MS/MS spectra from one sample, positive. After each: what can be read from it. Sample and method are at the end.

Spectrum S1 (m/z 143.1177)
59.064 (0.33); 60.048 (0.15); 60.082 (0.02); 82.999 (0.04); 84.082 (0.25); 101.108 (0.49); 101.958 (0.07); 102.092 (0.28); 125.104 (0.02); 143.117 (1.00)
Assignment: Composition C7H15N2O+; not identified further. Elutes at 0.2 min.
Annotated peaks: 143.117 C7H15N2O+ precursor | 102.092 C5H12NO+ | 101.108 C5H13N2+ | 84.082 C5H10N+

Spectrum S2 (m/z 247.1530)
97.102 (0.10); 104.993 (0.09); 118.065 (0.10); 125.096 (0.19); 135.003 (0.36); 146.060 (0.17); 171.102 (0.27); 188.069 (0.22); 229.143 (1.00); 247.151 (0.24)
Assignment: C12H23O5+; most likely C12H22O5 as [M+H]+. No structure assigned. Elutes at 0.4 min.
Ranked candidates for C12H22O5 [M+H]+: 9-(3-hydroxypropoxy)-9-oxononanoic acid, O=C(O)CCCCCCCC(=O)OCCCO: 0.40 | 9-(2-hydroxypropoxy)-9-oxononanoic acid, CC(O)COC(=O)CCCCCCCC(=O)O: 0.10 | 9-(2-methoxyethoxy)-9-oxononanoic acid, COCCOC(=O)CCCCCCCC(=O)O: 0.03 | something else: 0.47
Annotated peaks: 229.143 C12H21O4+ | 171.102 C9H15O3+ | 125.096 C8H13O+ | 97.102 C7H13+

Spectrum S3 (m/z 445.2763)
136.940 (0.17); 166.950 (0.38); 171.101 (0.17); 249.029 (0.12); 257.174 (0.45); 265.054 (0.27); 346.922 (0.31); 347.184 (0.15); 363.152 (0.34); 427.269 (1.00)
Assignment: C23H41O8+; most likely C23H40O8 as [M+H]+. No structure assigned. Elutes at 0.4 min.
Ranked candidates for C23H40O8 [M+H]+: CC(C)(COC(=O)CCCCCCCC(=O)O)COC(=O)CCCCCCCC(=O)O (in silico): 0.11 | something else: 0.89
Annotated peaks: 427.269 C23H39O7+ | 347.184 C20H27O5+ | 257.174 C14H25O4+ | 171.101 C9H15O3+

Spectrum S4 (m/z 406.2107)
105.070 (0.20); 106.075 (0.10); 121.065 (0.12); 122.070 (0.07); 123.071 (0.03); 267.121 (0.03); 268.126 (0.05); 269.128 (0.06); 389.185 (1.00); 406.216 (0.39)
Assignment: Formula only (level 4): C20H34NO4P, [M+Na]+. Elutes at 0.5 min.
Annotated peaks: 406.216 C20H34NNaO4P+ precursor | 389.185 C20H31NaO4P+ | 269.128 C12H23NaO3P+ | 121.065 C8H9O+ | 105.070 C8H9+

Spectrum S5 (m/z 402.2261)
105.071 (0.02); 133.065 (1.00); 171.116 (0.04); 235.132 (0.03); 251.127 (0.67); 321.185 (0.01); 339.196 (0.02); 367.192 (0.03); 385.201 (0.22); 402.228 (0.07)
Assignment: Ion formula probably C23H32NO5+. Elutes at 0.9 min.
Annotated peaks: 402.228 C23H32NO5+ precursor | 385.201 C23H29O5+ | 251.127 C14H19O4+ | 133.065 C9H9O+

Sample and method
Organism: Homo sapiens
Sample metadata: material: postmortem serum; method: positive mode; clinical group: Sudden Infant Death Syndrome
Data set: Metabolomics Workbench ST000673 - GNPS - Lipidomics in (SIDS) Sudden Infant Death Syndrome
